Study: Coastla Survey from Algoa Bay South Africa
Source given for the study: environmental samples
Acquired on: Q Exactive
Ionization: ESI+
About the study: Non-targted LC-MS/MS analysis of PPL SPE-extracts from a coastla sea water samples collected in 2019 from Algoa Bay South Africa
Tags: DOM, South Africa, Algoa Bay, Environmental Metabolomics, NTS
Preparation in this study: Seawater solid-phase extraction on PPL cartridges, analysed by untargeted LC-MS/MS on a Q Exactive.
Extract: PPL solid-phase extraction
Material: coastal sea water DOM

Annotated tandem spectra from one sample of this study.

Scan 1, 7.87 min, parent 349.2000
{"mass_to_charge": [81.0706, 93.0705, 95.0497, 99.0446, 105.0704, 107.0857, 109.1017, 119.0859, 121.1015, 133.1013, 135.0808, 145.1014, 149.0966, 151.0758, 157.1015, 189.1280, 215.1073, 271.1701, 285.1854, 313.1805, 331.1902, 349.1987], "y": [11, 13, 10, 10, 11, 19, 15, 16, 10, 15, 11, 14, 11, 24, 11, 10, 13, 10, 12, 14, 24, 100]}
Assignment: Unknown.

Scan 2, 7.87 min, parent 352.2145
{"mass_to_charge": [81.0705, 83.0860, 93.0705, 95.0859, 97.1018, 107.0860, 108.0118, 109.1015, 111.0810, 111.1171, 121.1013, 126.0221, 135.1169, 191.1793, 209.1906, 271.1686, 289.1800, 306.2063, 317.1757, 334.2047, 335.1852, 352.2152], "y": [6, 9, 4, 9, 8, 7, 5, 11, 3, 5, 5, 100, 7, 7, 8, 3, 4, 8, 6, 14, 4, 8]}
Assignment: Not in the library, but it fragments like FA 14:1 amide of taurine offset by +18.0106 = +H2O. Ion formula C16H34NO5S+. Treat the relationship as a lead only.
Assigned peaks: 81.0705 = C6H9+; 83.0860 = C6H11+; 93.0705 = C7H9+; 95.0859 = C7H11+; 97.1018 = C7H13+; 107.0860 = C8H11+; 108.0118 = C2H6NO2S+; 109.1015 = C8H13+; 111.0810 = C7H11O+; 126.0221 = C2H8NO3S+; 135.1169 = C10H15+; 191.1793 = C14H23+; 209.1906 = C14H25O+; 334.2047 = C16H32NO4S+ (loss of H2O); 352.2152 = precursor

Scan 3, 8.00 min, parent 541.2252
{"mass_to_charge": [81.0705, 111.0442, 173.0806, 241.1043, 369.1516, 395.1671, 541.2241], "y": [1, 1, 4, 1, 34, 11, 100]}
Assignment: C24H38NaO12+; most likely C24H38O12 as [M+Na]+. No structure assigned. Class: Carboxylic acids and derivatives. Confidence 0.98.
Assigned peaks: 81.0705 = C6H9+; 173.0806 = C8H13O4+; 369.1516 = C16H26NaO8+; 395.1671 = C18H28NaO8+; 541.2241 = precursor
Candidates for C24H38O12 [M+Na]+, with the chance of each: O=C(O)CCCCC(=O)OCCOC(=O)CCCCCCC(=O)OCCOC(=O)CCCCC(=O)O (in silico) (0.15); other (0.85)

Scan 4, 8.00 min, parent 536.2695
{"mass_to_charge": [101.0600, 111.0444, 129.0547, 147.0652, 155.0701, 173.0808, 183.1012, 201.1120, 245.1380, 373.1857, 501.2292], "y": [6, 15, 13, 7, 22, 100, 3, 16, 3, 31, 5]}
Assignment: C24H42NO12+; most likely C24H38O12 as [M+NH4]+. No structure assigned. Confidence 1.00.
Assigned peaks: 101.0600 = C5H9O2+; 111.0444 = C6H7O2+; 129.0547 = C6H9O3+; 147.0652 = C6H11O4+; 155.0701 = C8H11O3+; 173.0808 = C8H13O4+; 201.1120 = C10H17O4+; 373.1857 = C18H29O8+

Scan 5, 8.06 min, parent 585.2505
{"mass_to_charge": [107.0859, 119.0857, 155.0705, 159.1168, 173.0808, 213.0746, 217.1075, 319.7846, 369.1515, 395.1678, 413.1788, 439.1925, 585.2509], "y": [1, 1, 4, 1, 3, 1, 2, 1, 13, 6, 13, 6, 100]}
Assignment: C26H42NaO13+; most likely C26H42O13 as [M+Na]+. No structure assigned. Confidence 0.99.
Assigned peaks: 107.0859 = C8H11+; 119.0857 = C9H11+; 155.0705 = C8H11O3+; 173.0808 = C8H13O4+; 213.0746 = C8H14NaO5+; 217.1075 = C10H17O5+; 369.1515 = C16H26NaO8+; 395.1678 = C18H28NaO8+; 413.1788 = C18H30NaO9+; 585.2509 = precursor

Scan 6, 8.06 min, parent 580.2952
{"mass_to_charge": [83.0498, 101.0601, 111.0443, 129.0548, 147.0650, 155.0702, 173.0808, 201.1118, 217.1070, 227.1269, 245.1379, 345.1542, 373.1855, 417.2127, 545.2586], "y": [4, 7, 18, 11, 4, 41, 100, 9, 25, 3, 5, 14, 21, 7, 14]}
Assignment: C26H46NO13+; most likely C26H42O13 as [M+NH4]+. No structure assigned. Confidence 0.97.
Assigned peaks: 101.0601 = C5H9O2+; 111.0443 = C6H7O2+; 129.0548 = C6H9O3+; 147.0650 = C6H11O4+; 155.0702 = C8H11O3+; 173.0808 = C8H13O4+; 201.1118 = C10H17O4+; 217.1070 = C10H17O5+; 245.1379 = C12H21O5+; 345.1542 = C16H25O8+; 373.1855 = C18H29O8+; 417.2127 = C20H33O9+; 545.2586 = C26H41O12+ (loss of H2O + NH3)

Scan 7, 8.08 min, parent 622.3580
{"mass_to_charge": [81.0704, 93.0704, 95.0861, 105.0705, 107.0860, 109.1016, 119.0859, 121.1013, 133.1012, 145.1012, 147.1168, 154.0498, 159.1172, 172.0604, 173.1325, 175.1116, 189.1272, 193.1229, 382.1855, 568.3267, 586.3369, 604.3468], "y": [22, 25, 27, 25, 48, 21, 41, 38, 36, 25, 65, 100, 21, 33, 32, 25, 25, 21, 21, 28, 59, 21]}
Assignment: The ion is C33H52NO10+. Confidence 0.97.
Assigned peaks: 81.0704 = C6H9+; 93.0704 = C7H9+; 95.0861 = C7H11+; 105.0705 = C8H9+; 107.0860 = C8H11+; 109.1016 = C8H13+; 119.0859 = C9H11+; 147.1168 = C11H15+; 154.0498 = C7H8NO3+; 172.0604 = C7H10NO4+; 173.1325 = C13H17+; 175.1116 = C12H15O+; 189.1272 = C13H17O+; 193.1229 = C12H17O2+; 382.1855 = C19H28NO7+; 568.3267 = C33H46NO7+ (loss of 3 H2O); 586.3369 = C33H48NO8+ (loss of 2 H2O)

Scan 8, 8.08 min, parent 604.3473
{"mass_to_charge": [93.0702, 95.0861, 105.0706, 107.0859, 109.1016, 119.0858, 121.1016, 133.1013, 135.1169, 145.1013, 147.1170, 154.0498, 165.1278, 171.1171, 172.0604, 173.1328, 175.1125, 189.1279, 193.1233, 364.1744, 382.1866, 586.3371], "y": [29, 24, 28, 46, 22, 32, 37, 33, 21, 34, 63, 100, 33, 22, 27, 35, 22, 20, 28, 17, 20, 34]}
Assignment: The ion is C33H50NO9+. Confidence 0.99. Possibly an in-source product of 7.
Assigned peaks: 93.0702 = C7H9+; 95.0861 = C7H11+; 105.0706 = C8H9+; 107.0859 = C8H11+; 109.1016 = C8H13+; 119.0858 = C9H11+; 135.1169 = C10H15+; 147.1170 = C11H15+; 154.0498 = C7H8NO3+; 165.1278 = C11H17O+; 171.1171 = C13H15+; 172.0604 = C7H10NO4+; 173.1328 = C13H17+; 175.1125 = C12H15O+; 189.1279 = C13H17O+; 193.1233 = C12H17O2+; 382.1866 = C19H28NO7+; 586.3371 = C33H48NO8+ (loss of H2O)
